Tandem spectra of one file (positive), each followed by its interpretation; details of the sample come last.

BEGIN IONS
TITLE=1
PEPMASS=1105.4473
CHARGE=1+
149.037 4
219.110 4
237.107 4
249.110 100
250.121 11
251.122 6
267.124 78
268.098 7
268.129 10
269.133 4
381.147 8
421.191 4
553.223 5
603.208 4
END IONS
Composition C54H73O24+; not identified further. (p = 0.98). Eluted at 2.9 min.
Assigned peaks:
249.110 = C14H17O4+
267.124 = C14H19O5+
381.147 = C26H21O3+
Possible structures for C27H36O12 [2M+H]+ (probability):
Lyoniside, COc1cc(C2c3c(cc(OC)c(O)c3OC)CC(CO)C2COC2OCC(O)C(O)C2O)cc(OC)c1O (0.30)
COc1cc(C2c3c(cc(OC)c(OC4OCC(O)C(O)C4O)c3OC)CC(CO)C2CO)cc(OC)c1O (0.12)
COc1cc(C2c3c(cc(OC)c(O)c3OC)CC(COC3C(O)OCC(O)C3O)C2CO)cc(OC)c1O (0.04)
not listed (0.54)

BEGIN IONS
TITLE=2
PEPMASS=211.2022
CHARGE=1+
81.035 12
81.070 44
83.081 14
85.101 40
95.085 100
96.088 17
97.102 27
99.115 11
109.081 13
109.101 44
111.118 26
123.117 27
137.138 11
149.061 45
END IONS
Composition C14H27O+; not identified further. (p = 1.00). Eluted at 7.0 min.
Assigned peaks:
81.070 = C6H9+ (loss of C8H18O)
85.101 = C6H13+ (loss of C8H14O)
95.085 = C7H11+ (loss of C7H16O)
97.102 = C7H13+ (loss of C7H14O)
99.115 = C7H15+ (loss of C7H12O)
109.101 = C8H13+ (loss of C6H14O)
111.118 = C8H15+ (loss of C6H12O)
123.117 = C9H15+ (loss of C5H12O)
Possible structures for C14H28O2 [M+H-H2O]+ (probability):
1-hydroxytetradecan-4-one, CCCCCCCCCCC(=O)CCCO (0.12)
Myristic acid, CCCCCCCCCCCCCC(=O)O (0.11)
2-hydroxytetradecan-5-one, CCCCCCCCCC(=O)CCC(C)O (0.10)
not listed (0.67)

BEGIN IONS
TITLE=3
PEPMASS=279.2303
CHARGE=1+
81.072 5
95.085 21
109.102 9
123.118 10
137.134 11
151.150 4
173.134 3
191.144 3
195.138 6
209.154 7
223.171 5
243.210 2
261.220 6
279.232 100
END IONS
C18H30O2, [M+H]+: FA 18:3 or an isomer (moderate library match). Double-bond position and branching are not determined. Eluted at 5.9 min.
Assigned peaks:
81.072 = C6H9+ (loss of C12H22O2)
95.085 = C7H11+ (loss of C11H20O2)
109.102 = C8H13+ (loss of C10H18O2)
123.118 = C9H15+ (loss of C9H16O2)
137.134 = C10H17+ (loss of C8H14O2)
151.150 = C11H19+ (loss of C7H12O2)
191.144 = C13H19O+ (loss of C5H12O)
195.138 = C12H19O2+ (loss of C6H12)
209.154 = C13H21O2+ (loss of C5H10)
223.171 = C14H23O2+ (loss of C4H8)
243.210 = C18H27+ (loss of 2 H2O)
261.220 = C18H29O+ (loss of H2O)
279.232 = precursor

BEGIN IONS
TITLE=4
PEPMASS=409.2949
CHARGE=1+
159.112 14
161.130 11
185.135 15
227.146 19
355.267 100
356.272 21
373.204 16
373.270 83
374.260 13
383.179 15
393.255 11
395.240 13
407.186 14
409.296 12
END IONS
Composition C24H41O5+; not identified further. (p = 0.95). Eluted at 4.5 min.
Assigned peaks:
185.135 = C14H17+
355.267 = C24H35O2+ (loss of 3 H2O)
373.270 = C24H37O3+ (loss of 2 H2O)
409.296 = precursor
Possible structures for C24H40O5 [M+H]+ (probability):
Muricholic acid, CC(CCC(=O)O)C1CCC2C3C(O)C(O)C4CC(O)CCC4(C)C3CCC12C (0.30)
cholic acid, CC(CCC(=O)O)C1CCC2C3C(O)CC4CC(O)CCC4(C)C3CC(O)C12C (0.04)
not listed (0.66)

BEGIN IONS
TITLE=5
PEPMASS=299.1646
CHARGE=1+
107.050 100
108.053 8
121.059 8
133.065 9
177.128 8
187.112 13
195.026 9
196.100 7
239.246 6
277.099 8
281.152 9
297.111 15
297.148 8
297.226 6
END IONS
Composition C19H23O3+; not identified further. (p = 0.93). Eluted at 3.2 min.
Assigned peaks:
107.050 = C7H7O+ (loss of C12H16O2)
133.065 = C9H9O+ (loss of C10H14O2)
177.128 = C12H17O+ (loss of C7H6O2)
187.112 = C13H15O+ (loss of C6H8O2)
281.152 = C19H21O2+ (loss of H2O)

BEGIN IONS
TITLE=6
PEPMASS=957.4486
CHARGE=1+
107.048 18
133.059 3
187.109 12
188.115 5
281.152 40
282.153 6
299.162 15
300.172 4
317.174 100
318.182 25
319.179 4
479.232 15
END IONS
Composition C50H69O18+; not identified further. (p = 0.94). Eluted at 3.2 min.
Assigned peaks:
107.048 = C7H7O+
281.152 = C19H21O2+
299.162 = C19H23O3+
317.174 = C19H25O4+
Possible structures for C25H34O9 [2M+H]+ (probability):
OCC1OC(OC(CCc2ccc(O)cc2)CC(O)CCc2ccc(O)cc2)C(O)C(O)C1O (0.30)
not listed (0.70)

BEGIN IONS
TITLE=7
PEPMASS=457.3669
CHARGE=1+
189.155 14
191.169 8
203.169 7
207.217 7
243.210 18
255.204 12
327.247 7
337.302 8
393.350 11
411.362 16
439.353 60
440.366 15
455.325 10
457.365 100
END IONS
Composition C30H49O3+; not identified further. (p = 0.93). Eluted at 8.1 min.
Assigned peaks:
243.210 = C18H27+
393.350 = C29H45+ (loss of CH2O2 + H2O)
411.362 = C29H47O+ (loss of CH2O2)
439.353 = C30H47O2+ (loss of H2O)
457.365 = precursor

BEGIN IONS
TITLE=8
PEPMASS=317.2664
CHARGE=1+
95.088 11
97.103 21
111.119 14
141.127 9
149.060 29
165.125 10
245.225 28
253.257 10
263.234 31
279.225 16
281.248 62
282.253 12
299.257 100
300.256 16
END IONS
Ion C18H37O4+, likely [M+H]+ of C18H36O4; structure open. (p = 0.95). Eluted at 5.6 min.
Assigned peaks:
111.119 = C8H15+
141.127 = C9H17O+ (loss of C9H20O3)
245.225 = C18H29+ (loss of H8O4)
263.234 = C18H31O+ (loss of 3 H2O)
281.248 = C18H33O2+ (loss of 2 H2O)
299.257 = C18H35O3+ (loss of H2O)

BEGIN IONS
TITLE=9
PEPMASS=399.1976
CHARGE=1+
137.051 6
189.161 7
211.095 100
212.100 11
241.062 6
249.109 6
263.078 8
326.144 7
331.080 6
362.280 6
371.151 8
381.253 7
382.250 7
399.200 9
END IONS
Composition C18H32NaO8+; not identified further. This ion alone may not settle the call. (p = 0.98). Eluted at 3.1 min.
Assigned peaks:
249.109 = C12H18NaO4+ (loss of C6H14O4)
263.078 = C10H15O8+ (loss of C8H17Na)
399.200 = precursor

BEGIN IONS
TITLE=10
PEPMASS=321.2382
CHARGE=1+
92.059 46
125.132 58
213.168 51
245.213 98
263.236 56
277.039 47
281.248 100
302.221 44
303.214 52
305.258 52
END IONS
Composition C18H34NaO3+; not identified further. This ion alone may not settle the call. (p = 0.94). Eluted at 6.8 min.
Assigned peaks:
125.132 = C9H17+ (loss of C9H17NaO3)
245.213 = C14H29O3+ (loss of C4H5Na)
281.248 = C18H33O2+ (loss of HNaO)

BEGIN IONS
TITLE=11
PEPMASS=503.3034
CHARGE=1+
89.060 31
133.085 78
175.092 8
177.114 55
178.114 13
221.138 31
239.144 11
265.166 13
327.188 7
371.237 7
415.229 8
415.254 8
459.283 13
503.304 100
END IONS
Composition C22H47O12+; not identified further. Class: Organooxygen compounds. (p = 0.99). Eluted at 2.8 min.
Assigned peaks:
89.060 = C4H9O2+
133.085 = C6H13O3+
177.114 = C8H17O4+
221.138 = C10H21O5+
239.144 = C17H19O+
265.166 = C12H25O6+
415.229 = C21H35O8+ (loss of CH12O4)
415.254 = C18H39O10+ (loss of C4H8O2)
459.283 = C20H43O11+ (loss of C2H4O)

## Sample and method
Sample origin: Homo sapiens
Mass spectrometer: maXis
Run details: method: reverse phase C18, positive ESI, maXis II; material: skin swab; clinical group: deceased; extract: 80% methanol; treatment: decomposition of donor body outdoors
Dataset: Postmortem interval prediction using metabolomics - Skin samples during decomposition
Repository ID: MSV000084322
